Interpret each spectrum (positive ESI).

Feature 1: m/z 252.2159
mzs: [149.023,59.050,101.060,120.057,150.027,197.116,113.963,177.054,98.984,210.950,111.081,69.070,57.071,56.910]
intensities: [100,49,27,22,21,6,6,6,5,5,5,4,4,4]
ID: No confident match or formula. Elutes at 5.5 min.

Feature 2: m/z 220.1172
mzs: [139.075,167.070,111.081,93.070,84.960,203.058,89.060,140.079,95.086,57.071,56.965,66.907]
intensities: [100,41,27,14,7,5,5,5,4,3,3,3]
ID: Peaks explained: 167.070 C9H11O3+, 139.075 C8H11O2+, 111.081 C7H11O+, 93.070 C7H9+, 89.060 C4H9O2+. Likely formula C9H14O5 ([M+NH4]+, ion C9H18NO5+). Elutes at 6.3 min.
Structure candidates for C9H14O5 [M+NH4]+, most likely first: 4-oxononanedioic acid, O=C(O)CCCCC(=O)CCC(=O)O (0.05) | 5-oxononanedioic acid, O=C(O)CCCC(=O)CCCC(=O)O (0.05) | other (0.90)

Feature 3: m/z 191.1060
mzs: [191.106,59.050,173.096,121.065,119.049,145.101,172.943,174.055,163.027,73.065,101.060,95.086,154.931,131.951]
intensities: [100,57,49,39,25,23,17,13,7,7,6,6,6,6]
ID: Fragment formulas: 173.096 C12H13O+, 121.065 C8H9O+, 119.049 C8H7O+, 59.050 C3H7O+. Ion formula C12H15O2+; adduct and structure open. Elutes at 6.6 min.

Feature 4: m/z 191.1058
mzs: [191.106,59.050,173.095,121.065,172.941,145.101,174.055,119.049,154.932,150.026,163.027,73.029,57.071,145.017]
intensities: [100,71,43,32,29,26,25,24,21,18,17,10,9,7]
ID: Ion formula C12H15O2+; adduct and structure open. Elutes at 6.1 min.

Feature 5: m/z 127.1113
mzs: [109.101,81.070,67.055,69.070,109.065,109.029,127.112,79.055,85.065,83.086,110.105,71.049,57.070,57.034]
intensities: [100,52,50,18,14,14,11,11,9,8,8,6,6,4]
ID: Fragments: 109.101 C8H13+, 81.070 C6H9+, 69.070 C5H9+, 67.055 C5H7+. Likely formula C8H14O ([M+H]+, ion C8H15O+). Elutes at 7.5 min.

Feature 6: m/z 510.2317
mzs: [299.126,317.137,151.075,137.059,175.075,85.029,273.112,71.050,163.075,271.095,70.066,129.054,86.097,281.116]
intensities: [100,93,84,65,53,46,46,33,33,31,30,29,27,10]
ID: Fragments: 299.126 C18H19O4+, 175.075 C11H11O2+, 151.075 C9H11O2+, 137.059 C8H9O2+. Ion formula C25H36NO10+; adduct and structure open. Class: 2-arylbenzofuran flavonoids. Elutes at 7.6 min.

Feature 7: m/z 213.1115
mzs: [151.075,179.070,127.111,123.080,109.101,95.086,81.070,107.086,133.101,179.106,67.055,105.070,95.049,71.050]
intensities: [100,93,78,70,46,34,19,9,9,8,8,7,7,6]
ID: Ion formula C11H17O4+; adduct and structure open. Elutes at 7.4 min.

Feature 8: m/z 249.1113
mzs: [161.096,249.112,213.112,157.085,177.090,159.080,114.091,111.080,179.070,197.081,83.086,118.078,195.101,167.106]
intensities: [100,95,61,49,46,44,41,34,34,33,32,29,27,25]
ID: Assigned ions: 161.096 C11H13O+, 157.085 C8H13O3+. Ion formula C14H17O4+; adduct and structure open. Elutes at 7.5 min.

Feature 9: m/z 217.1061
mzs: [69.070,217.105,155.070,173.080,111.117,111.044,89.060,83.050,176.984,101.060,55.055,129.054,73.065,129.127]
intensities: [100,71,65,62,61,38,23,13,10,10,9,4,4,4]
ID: No confident match or formula. Elutes at 6.6 min.

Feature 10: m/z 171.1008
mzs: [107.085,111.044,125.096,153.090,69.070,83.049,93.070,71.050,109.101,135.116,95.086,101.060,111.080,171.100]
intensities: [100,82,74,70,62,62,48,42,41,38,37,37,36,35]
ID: Likely formula C9H14O3 ([M+H]+, ion C9H15O3+). Elutes at 7.6 min.
Structure candidates for C9H14O3 [M+H]+, most likely first: 4-hydroxybut-2-enyl 2-methylbut-2-enoate, CC=C(C)C(=O)OCC=CCO (0.11) | other (0.89)

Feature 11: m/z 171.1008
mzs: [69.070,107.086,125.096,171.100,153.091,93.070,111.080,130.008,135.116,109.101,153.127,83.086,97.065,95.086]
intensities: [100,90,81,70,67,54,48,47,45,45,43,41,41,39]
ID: Likely formula C9H14O3 ([M+H]+, ion C9H15O3+). Elutes at 7.3 min.
Structure candidates for C9H14O3 [M+H]+, most likely first: 4-hydroxybut-2-enyl 2-methylbut-2-enoate, CC=C(C)C(=O)OCC=CCO (0.19) | Myrotheciumone A, CC1C2CC(=O)OC2CC1(C)O (0.05) | other (0.76)

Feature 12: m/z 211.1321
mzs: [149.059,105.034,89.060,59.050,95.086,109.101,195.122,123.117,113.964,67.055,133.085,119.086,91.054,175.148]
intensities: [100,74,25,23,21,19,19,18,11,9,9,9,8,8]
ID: Likely formula C12H18O3 ([M+H]+, ion C12H19O3+). Elutes at 6.9 min.

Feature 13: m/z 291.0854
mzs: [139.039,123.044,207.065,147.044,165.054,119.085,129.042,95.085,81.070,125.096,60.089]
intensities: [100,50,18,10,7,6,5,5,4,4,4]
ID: Peaks explained: 139.039 C7H7O3+, 123.044 C7H7O2+. C15H14O6, seen as [M+H]+. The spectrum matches epicatechin, OC1Cc2c(O)cc(O)cc2OC1c1ccc(O)c(O)c1 (MSI level 2). The spectrum does not separate it from 3`,4,4`,5,7-Pentahydroxyflavan (Oc1cc(O)c2c(c1)OC(c1ccc(O)c(O)c1)CC2O). Compound class: Phenylpropanoids and polyketides > Flavonoids. Elutes at 6.8 min.

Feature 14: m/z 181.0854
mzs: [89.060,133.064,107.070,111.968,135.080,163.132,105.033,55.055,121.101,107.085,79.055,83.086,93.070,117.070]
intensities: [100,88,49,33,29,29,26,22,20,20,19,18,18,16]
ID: Likely formula C10H12O3 ([M+H]+, ion C10H13O3+). Elutes at 7.4 min.

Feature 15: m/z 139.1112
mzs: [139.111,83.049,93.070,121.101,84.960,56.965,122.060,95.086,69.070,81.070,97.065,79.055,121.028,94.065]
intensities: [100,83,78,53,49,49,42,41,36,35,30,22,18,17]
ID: Fragments: 121.101 C9H13+, 95.086 C7H11+, 93.070 C7H9+, 83.049 C5H7O+, 81.070 C6H9+, 69.070 C5H9+. Ion formula C9H15O+; adduct and structure open. Elutes at 7.5 min.

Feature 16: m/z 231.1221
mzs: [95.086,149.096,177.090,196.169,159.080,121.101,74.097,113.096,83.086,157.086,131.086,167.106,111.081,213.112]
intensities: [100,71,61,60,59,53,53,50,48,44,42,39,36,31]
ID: Ion formula C11H19O5+; adduct and structure open. Elutes at 7.6 min.

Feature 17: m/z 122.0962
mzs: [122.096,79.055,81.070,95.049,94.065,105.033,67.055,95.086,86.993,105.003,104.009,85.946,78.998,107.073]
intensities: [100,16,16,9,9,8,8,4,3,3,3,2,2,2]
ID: Ion formula C8H12N+; adduct and structure open. Elutes at 6.0 min.

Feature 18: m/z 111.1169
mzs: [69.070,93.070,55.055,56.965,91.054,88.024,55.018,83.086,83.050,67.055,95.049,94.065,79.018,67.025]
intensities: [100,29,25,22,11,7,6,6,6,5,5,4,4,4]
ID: Main product ions: 69.070 C5H9+, 55.055 C4H7+. Ion formula C8H15+; adduct and structure open. Elutes at 6.0 min.

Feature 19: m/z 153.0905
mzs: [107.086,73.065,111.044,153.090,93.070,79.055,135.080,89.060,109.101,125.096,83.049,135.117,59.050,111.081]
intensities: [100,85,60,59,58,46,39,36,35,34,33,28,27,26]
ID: Ion formula C9H13O2+; adduct and structure open. Elutes at 7.6 min.

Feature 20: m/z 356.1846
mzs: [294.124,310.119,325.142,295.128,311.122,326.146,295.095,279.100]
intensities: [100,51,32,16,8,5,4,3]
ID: [M+H]+, C21H25NO4, COc1cc2c(cc1OC)-c1c(OC)c(OC)cc3c1C(C2)N(C)CC3, Glaucine [level 2] Stereochemistry is not determined. Belongs to Aporphines. Elutes at 7.4 min.

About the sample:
Listed for the study as a whole: Bacteria, Fungi
Acquired on: Q Exactive Plus
Study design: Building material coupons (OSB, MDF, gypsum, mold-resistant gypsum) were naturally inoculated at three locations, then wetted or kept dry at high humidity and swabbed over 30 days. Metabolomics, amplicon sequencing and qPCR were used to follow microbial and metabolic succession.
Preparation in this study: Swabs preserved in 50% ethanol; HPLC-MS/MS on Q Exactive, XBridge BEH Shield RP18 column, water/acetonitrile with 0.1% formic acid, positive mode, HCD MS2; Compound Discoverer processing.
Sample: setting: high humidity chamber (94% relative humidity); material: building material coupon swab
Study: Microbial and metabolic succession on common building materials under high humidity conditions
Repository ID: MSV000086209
